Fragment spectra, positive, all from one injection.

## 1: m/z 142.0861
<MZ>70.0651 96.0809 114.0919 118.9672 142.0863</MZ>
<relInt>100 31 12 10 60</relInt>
<assignment>"C4H8N+" "C6H10N+" "C6H12NO+" "" "precursor"</assignment>
Annotation?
Ion formula C7H12NO2+; adduct and structure open. Estimated probability 1.00. RT = 0.2 min Collision energy 50.
Ranked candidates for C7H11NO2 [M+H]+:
  CC1OC(=O)C2CCCN12 14%
  none of these 86%

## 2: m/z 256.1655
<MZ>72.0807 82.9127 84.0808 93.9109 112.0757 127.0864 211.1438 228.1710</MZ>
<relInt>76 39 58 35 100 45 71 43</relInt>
<assignment>"C4H10N+" "" "C5H10N+" "" "C6H10NO+" "C6H11N2O+" "C11H19N2O2+" "C11H22N3O2+"</assignment>
What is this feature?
Ion formula C12H22N3O3+; adduct and structure open. Estimated probability 0.92. RT = 0.2 min Collision energy 50.

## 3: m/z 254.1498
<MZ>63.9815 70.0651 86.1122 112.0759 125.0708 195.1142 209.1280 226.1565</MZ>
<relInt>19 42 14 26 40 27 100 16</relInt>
<assignment>"" "C4H8N+" "" "C6H10NO+" "C6H9N2O+" "" "C11H17N2O2+" ""</assignment>
Which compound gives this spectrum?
Ion formula C12H20N3O3+; adduct and structure open. Class: Carboxylic acids and derivatives. Estimated probability 0.92. RT = 0.2 min Collision energy 50.

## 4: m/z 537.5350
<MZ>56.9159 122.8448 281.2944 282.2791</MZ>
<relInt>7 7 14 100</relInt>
<assignment>"" "" "C18H37N2+" "C18H36NO+"</assignment>
Which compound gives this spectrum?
Ion formula C34H69N2O2+; adduct and structure open. Class: Fatty Acyls. Estimated probability 0.99. RT = 0.2 min Collision energy 50.

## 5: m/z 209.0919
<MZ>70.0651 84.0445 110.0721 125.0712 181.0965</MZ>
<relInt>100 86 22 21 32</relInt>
<assignment>"C4H8N+" "C4H6NO+" "" "C6H9N2O+" "C9H13N2O2+"</assignment>
Best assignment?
Ion formula C10H13N2O3+; adduct and structure open. Class: Carboxylic acids and derivatives. Estimated probability 1.00. RT = 0.2 min Collision energy 50.
Ranked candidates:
  1,7-diazatricyclo[7.3.0.03,7]dodecane-2,6,8-trione, O=C1C2CCC(=O)N2C(=O)C2CCCN12 as [M+H]+ 21%
  Cyclo(Pro-Glu), O=C(O)CCC1NC(=O)C2CCCN2C1=O as [M+H-H2O]+ 10%
  PyroGlu-Pro, O=C1CCC(C(=O)N2CCCC2C(=O)O)N1 as [M+H-H2O]+ 6%
  none of these 63%

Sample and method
Species: Escherichia coli
MS platform: Thermo Orbitrap Exploris 240
Run details: strain: clinical isolate; material: culture supernatant; dose: 4x MIC; time: 4 h
Dataset: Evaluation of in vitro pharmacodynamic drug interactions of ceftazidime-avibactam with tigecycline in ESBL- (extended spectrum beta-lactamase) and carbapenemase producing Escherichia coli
